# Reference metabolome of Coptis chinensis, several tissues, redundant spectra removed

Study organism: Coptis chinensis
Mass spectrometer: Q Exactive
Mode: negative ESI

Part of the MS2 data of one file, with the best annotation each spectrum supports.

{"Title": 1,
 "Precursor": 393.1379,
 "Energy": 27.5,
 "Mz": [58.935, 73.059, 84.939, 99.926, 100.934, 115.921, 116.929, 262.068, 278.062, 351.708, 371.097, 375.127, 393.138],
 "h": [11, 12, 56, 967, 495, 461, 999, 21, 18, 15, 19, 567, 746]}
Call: Not annotated.

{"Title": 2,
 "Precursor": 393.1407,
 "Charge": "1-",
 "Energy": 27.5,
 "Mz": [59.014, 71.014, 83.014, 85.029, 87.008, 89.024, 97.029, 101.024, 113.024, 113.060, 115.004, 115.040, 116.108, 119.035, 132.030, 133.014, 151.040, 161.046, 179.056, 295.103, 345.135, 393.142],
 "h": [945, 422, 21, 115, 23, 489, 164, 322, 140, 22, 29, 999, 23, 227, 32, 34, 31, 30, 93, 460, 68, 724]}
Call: Likely formula C16H26O11 ([M-H]-, ion C16H25O11-). Estimated probability 0.90.
Peak assignments: 59.014: C2H3O2- | 71.014: C3H3O2- | 85.029: C4H5O2- | 89.024: C3H5O3- | 97.029: C5H5O2- | 101.024: C4H5O3- | 113.024: C5H5O3- | 115.040: C5H7O3- | 119.035: C4H7O4- | 179.056: C6H11O6- | 295.103: C11H19O9- | 393.142: C16H25O11- (precursor)

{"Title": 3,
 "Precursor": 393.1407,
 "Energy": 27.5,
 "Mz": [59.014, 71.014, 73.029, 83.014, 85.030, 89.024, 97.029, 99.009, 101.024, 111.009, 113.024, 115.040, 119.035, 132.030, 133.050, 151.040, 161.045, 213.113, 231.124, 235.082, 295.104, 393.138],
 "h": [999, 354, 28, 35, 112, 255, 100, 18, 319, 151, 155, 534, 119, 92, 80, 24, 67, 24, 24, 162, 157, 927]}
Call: Unassigned.

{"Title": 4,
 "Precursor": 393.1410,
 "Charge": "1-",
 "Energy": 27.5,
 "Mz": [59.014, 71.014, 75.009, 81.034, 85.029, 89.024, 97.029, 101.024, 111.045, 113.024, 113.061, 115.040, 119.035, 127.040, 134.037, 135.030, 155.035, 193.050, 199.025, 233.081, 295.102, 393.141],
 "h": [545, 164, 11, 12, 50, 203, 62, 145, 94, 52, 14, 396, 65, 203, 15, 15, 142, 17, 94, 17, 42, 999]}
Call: Likely formula C16H26O11 ([M-H]-, ion C16H25O11-). Estimated probability 0.87.
Peak assignments: 59.014: C2H3O2- | 71.014: C3H3O2- | 85.029: C4H5O2- | 89.024: C3H5O3- | 97.029: C5H5O2- | 101.024: C4H5O3- | 111.045: C6H7O2- | 113.024: C5H5O3- | 115.040: C5H7O3- | 119.035: C4H7O4- | 127.040: C6H7O3- | 155.035: C7H7O4- | 199.025: C8H7O6- | 295.102: C11H19O9- | 393.141: C16H25O11- (precursor)

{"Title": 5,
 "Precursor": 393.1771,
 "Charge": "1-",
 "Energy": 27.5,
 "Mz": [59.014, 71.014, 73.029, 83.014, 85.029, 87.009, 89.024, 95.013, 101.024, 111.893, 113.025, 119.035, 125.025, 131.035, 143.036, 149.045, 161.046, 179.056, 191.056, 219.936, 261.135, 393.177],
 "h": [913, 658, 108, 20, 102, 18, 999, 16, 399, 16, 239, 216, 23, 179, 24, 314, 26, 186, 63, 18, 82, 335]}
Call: Composition C17H29O10-; not identified further. Class: Fatty Acyls. Estimated probability 1.00.
Peak assignments: 59.014: C2H3O2- | 71.014: C3H3O2- | 73.029: C3H5O2- | 85.029: C4H5O2- | 89.024: C3H5O3- | 101.024: C4H5O3- | 113.025: C5H5O3- | 119.035: C4H7O4- | 131.035: C5H7O4- | 149.045: C5H9O5- | 179.056: C6H11O6- | 191.056: C7H11O6- | 261.135: C12H21O6- | 393.177: C17H29O10- (precursor)

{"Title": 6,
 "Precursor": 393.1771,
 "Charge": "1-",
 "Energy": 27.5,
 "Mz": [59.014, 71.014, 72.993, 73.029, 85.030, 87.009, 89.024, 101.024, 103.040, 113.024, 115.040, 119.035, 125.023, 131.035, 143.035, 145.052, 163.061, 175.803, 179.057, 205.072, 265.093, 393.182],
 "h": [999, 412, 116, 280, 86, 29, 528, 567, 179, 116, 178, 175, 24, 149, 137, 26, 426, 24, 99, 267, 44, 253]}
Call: Composition C17H29O10-; not identified further. Estimated probability 1.00.
Peak assignments: 59.014: C2H3O2- | 71.014: C3H3O2- | 72.993: C2HO3- | 73.029: C3H5O2- | 85.030: C4H5O2- | 89.024: C3H5O3- | 101.024: C4H5O3- | 103.040: C4H7O3- | 113.024: C5H5O3- | 115.040: C5H7O3- | 119.035: C4H7O4- | 131.035: C5H7O4- | 143.035: C6H7O4- | 163.061: C6H11O5- | 179.057: C6H11O6- | 205.072: C8H13O6- | 265.093: C10H17O8-

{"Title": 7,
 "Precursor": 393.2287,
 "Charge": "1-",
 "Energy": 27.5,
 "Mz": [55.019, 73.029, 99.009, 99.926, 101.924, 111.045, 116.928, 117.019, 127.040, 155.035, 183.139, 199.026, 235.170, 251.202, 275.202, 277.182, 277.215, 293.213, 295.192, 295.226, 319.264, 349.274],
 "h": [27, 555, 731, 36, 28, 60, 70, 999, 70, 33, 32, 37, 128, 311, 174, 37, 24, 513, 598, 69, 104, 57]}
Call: Likely formula C22H34O6 ([M-H]-, ion C22H33O6-). Estimated probability 0.96.
Structure candidates for C22H34O6 [M-H]-, most likely first: 0.04 CCC=CCC=CCC=CC(CCCCCCC(=O)O)OC(=O)CCC(=O)O (in silico) | 0.03 CCCCCC(C=CC#CCCCCCCCC(=O)O)OC(=O)CCC(=O)O (in silico) | 0.03 CCC(OC(=O)CCC(=O)O)C1CC=CCC=CCCCCCCCC(=O)O1 (in silico) | 0.90 something else
Peak assignments: 73.029: C3H5O2- | 99.009: C4H3O3- | 111.045: C6H7O2- | 117.019: C4H5O4- | 127.040: C6H7O3- | 235.170: C15H23O2- | 251.202: C16H27O2- | 275.202: C18H27O2- | 293.213: C18H29O3- | 295.192: C17H27O4-

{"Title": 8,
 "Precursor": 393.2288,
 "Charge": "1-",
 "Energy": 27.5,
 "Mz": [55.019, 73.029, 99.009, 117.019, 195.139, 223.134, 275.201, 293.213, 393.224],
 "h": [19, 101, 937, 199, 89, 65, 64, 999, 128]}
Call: Composition C22H33O6-; not identified further. Estimated probability 1.00.
Peak assignments: 73.029: C3H5O2- | 99.009: C4H3O3- | 117.019: C4H5O4- | 195.139: C12H19O2- | 223.134: C13H19O3- | 275.201: C18H27O2- | 293.213: C18H29O3- | 393.224: C22H33O6- (precursor)

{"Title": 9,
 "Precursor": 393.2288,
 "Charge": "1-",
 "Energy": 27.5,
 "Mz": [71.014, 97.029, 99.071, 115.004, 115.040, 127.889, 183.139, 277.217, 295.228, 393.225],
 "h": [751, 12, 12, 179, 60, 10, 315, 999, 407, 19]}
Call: Likely formula C22H34O6 ([M-H]-, ion C22H33O6-). Estimated probability 0.96.
Peak assignments: 71.014: C3H3O2- | 115.004: C4H3O4- | 115.040: C5H7O3- | 183.139: C11H19O2- | 277.217: C18H29O2- | 295.228: C18H31O3- | 393.225: C22H33O6- (precursor)

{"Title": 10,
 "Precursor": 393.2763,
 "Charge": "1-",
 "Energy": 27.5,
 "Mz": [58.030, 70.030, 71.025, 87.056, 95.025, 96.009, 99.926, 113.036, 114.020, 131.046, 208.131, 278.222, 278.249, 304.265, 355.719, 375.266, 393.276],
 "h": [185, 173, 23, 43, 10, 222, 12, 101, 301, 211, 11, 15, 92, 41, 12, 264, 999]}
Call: Composition C22H37N2O4-; not identified further. Estimated probability 1.00.
Peak assignments: 58.030: C2H4NO- | 70.030: C3H4NO- | 71.025: C2H3N2O- | 87.056: C3H7N2O- | 96.009: C4H2NO2- | 113.036: C4H5N2O2- | 114.020: C4H4NO3- | 131.046: C4H7N2O3- | 278.249: C18H32NO- | 304.265: C20H34NO- | 375.266: C22H35N2O3- | 393.276: C22H37N2O4- (precursor)

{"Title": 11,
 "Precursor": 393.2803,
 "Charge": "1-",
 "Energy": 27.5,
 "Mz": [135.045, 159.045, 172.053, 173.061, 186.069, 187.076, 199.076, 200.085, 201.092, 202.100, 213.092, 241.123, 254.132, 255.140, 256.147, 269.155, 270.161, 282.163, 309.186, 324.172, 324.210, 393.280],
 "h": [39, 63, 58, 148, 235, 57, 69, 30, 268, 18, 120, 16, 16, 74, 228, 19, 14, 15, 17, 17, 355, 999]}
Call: Likely formula C27H38O2 ([M-H]-, ion C27H37O2-). Class: Prenol lipids. Estimated probability 0.99.
Peak assignments: 135.045: C8H7O2- | 159.045: C10H7O2- | 172.053: C11H8O2-• | 173.061: C11H9O2- | 186.069: C12H10O2-• | 187.076: C12H11O2- | 199.076: C13H11O2- | 201.092: C13H13O2- | 213.092: C14H13O2- | 241.123: C16H17O2- | 255.140: C17H19O2- | 256.147: C17H20O2-• | 269.155: C18H21O2- | 309.186: C21H25O2- | 324.210: C22H28O2-• | 393.280: C27H37O2- (precursor)

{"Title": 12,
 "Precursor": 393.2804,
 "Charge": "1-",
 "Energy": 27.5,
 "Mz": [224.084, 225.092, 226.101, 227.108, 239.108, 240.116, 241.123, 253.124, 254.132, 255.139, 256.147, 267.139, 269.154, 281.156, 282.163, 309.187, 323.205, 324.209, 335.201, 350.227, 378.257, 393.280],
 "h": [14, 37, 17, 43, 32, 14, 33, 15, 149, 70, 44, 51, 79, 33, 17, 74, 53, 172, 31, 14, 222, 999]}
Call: Likely formula C27H38O2 ([M-H]-, ion C27H37O2-). Estimated probability 0.98.
Peak assignments: 225.092: C15H13O2- | 227.108: C15H15O2- | 239.108: C16H15O2- | 241.123: C16H17O2- | 253.124: C17H17O2- | 254.132: C17H18O2-• | 255.139: C17H19O2- | 256.147: C17H20O2-• | 267.139: C18H19O2- | 269.154: C18H21O2- | 281.156: C19H21O2- | 309.187: C21H25O2- | 324.209: C22H28O2-• | 335.201: C23H27O2- | 378.257: C26H34O2-• | 393.280: C27H37O2- (precursor)

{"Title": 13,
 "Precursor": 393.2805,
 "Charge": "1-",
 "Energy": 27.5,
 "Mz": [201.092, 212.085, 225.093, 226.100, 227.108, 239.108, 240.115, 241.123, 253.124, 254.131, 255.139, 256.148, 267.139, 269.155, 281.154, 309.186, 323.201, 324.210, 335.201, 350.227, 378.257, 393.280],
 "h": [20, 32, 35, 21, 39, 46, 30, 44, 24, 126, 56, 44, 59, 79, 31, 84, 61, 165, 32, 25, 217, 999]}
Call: Likely formula C27H38O2 ([M-H]-, ion C27H37O2-). Estimated probability 0.98.
Peak assignments: 201.092: C13H13O2- | 212.085: C14H12O2-• | 225.093: C15H13O2- | 227.108: C15H15O2- | 239.108: C16H15O2- | 240.115: C16H16O2-• | 241.123: C16H17O2- | 253.124: C17H17O2- | 254.131: C17H18O2-• | 255.139: C17H19O2- | 256.148: C17H20O2-• | 267.139: C18H19O2- | 269.155: C18H21O2- | 281.154: C19H21O2- | 309.186: C21H25O2- | 323.201: C22H27O2- | 324.210: C22H28O2-• | 335.201: C23H27O2- | 350.227: C24H30O2-• | 378.257: C26H34O2-• | 393.280: C27H37O2- (precursor)

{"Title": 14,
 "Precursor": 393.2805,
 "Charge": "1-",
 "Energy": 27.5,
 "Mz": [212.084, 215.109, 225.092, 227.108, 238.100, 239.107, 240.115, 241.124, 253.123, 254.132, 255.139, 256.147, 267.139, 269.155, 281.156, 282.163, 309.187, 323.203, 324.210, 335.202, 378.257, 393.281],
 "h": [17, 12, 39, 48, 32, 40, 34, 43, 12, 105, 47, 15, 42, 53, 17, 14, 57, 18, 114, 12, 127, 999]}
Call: Likely formula C27H38O2 ([M-H]-, ion C27H37O2-). Estimated probability 0.98.
Peak assignments: 212.084: C14H12O2-• | 225.092: C15H13O2- | 227.108: C15H15O2- | 238.100: C16H14O2-• | 239.107: C16H15O2- | 240.115: C16H16O2-• | 241.124: C16H17O2- | 253.123: C17H17O2- | 254.132: C17H18O2-• | 255.139: C17H19O2- | 256.147: C17H20O2-• | 267.139: C18H19O2- | 269.155: C18H21O2- | 281.156: C19H21O2- | 282.163: C19H22O2-• | 309.187: C21H25O2- | 323.203: C22H27O2- | 324.210: C22H28O2-• | 335.202: C23H27O2- | 378.257: C26H34O2-• | 393.281: C27H37O2- (precursor)

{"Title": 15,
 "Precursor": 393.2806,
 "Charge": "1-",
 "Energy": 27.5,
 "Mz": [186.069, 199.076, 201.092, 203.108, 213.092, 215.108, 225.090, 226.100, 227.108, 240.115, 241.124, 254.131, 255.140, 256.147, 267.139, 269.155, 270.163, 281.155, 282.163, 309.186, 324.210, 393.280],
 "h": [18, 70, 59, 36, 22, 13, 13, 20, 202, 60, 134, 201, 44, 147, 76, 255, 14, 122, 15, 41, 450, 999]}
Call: Likely formula C27H38O2 ([M-H]-, ion C27H37O2-). Estimated probability 0.97.
Peak assignments: 199.076: C13H11O2- | 201.092: C13H13O2- | 203.108: C13H15O2- | 213.092: C14H13O2- | 227.108: C15H15O2- | 240.115: C16H16O2-• | 241.124: C16H17O2- | 254.131: C17H18O2-• | 255.140: C17H19O2- | 256.147: C17H20O2-• | 267.139: C18H19O2- | 269.155: C18H21O2- | 281.155: C19H21O2- | 309.186: C21H25O2- | 324.210: C22H28O2-• | 393.280: C27H37O2- (precursor)

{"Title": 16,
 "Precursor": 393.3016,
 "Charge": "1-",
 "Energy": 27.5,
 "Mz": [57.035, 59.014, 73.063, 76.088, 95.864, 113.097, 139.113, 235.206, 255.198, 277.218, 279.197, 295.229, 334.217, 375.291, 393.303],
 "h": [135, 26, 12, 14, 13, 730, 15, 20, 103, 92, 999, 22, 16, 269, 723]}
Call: Composition C24H41O4-; not identified further. Estimated probability 1.00.
Peak assignments: 57.035: C3H5O- | 113.097: C7H13O- | 255.198: C15H27O3- | 277.218: C18H29O2- | 279.197: C17H27O3- | 375.291: C24H39O3- | 393.303: C24H41O4- (precursor)

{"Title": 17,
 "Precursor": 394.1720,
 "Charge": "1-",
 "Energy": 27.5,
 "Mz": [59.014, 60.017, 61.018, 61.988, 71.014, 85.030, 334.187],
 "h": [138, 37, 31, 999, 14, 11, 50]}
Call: Precursor ion composition C16H28NO10-; no structure assigned.
Peak assignments: 59.014: C2H3O2-

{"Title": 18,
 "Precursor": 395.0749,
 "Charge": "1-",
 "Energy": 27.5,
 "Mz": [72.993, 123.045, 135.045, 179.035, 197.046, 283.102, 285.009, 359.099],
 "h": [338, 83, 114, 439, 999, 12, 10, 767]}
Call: Likely formula C15H20O10 ([M+Cl]-, ion C15H20ClO10-). Estimated probability 0.99.
Peak assignments: 72.993: C2HO3- | 123.045: C7H7O2- | 135.045: C8H7O2- | 179.035: C9H7O4- | 197.046: C9H9O5- | 359.099: C15H19O10-

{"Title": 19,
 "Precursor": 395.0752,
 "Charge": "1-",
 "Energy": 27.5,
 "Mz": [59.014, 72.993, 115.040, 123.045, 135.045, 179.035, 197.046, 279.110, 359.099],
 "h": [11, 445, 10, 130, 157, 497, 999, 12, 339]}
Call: Likely formula C15H20O10 ([M+Cl]-, ion C15H20ClO10-). Estimated probability 0.99.
Peak assignments: 72.993: C2HO3- | 123.045: C7H7O2- | 135.045: C8H7O2- | 179.035: C9H7O4- | 197.046: C9H9O5- | 359.099: C15H19O10-

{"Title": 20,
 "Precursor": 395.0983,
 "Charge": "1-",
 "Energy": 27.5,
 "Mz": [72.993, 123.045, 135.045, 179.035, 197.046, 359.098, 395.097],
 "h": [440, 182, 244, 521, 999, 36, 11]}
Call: Composition C18H19O10-; not identified further. Class: Phenylpropanoic acids. Estimated probability 1.00.
Peak assignments: 72.993: C2HO3- | 123.045: C7H7O2- | 135.045: C8H7O2- | 179.035: C9H7O4- | 197.046: C9H9O5- | 395.097: C18H19O10- (precursor)

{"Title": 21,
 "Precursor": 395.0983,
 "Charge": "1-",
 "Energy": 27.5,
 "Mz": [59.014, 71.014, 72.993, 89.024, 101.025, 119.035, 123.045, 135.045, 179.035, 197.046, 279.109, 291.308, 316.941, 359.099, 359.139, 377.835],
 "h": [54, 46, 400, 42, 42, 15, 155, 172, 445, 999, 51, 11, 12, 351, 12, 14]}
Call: Composition C18H19O10-; not identified further. Class: Phenylpropanoic acids. Estimated probability 1.00.
Peak assignments: 59.014: C2H3O2- | 71.014: C3H3O2- | 72.993: C2HO3- | 89.024: C3H5O3- | 101.025: C4H5O3- | 123.045: C7H7O2- | 135.045: C8H7O2- | 179.035: C9H7O4- | 197.046: C9H9O5-

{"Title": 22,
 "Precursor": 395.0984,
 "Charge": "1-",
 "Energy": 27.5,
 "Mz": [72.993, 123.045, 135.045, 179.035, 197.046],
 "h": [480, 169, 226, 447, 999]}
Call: Composition C18H19O10-; not identified further. Class: Phenylpropanoic acids. Estimated probability 1.00.
Peak assignments: 72.993: C2HO3- | 123.045: C7H7O2- | 135.045: C8H7O2- | 179.035: C9H7O4- | 197.046: C9H9O5-

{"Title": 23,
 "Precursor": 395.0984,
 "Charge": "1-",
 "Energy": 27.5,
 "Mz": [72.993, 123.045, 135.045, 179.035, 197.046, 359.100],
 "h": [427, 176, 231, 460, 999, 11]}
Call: Composition C18H19O10-; not identified further. Class: Phenylpropanoic acids. Estimated probability 1.00.
Peak assignments: 72.993: C2HO3- | 123.045: C7H7O2- | 135.045: C8H7O2- | 179.035: C9H7O4- | 197.046: C9H9O5-

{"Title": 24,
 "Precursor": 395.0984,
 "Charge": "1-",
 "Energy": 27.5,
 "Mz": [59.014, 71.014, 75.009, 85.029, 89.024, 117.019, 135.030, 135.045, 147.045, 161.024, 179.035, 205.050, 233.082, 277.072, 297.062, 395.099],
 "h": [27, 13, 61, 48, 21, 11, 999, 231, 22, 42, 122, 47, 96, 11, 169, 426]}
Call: Likely formula C18H20O10 ([M-H]-, ion C18H19O10-). Class: Cinnamic acids and derivatives. Estimated probability 0.99.
Peak assignments: 75.009: C2H3O3- | 85.029: C4H5O2- | 135.030: C4H7O5- | 135.045: C8H7O2- | 161.024: C9H5O3- | 179.035: C9H7O4- | 205.050: C11H9O4- | 233.082: C13H13O4- | 297.062: C13H13O8- | 395.099: C18H19O10- (precursor)

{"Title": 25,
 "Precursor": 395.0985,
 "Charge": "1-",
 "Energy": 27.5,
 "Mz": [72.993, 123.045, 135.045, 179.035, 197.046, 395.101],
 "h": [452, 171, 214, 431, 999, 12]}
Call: Composition C18H19O10-; not identified further. Class: Phenylpropanoic acids. Estimated probability 1.00.
Peak assignments: 72.993: C2HO3- | 123.045: C7H7O2- | 135.045: C8H7O2- | 179.035: C9H7O4- | 197.046: C9H9O5- | 395.101: C18H19O10- (precursor)
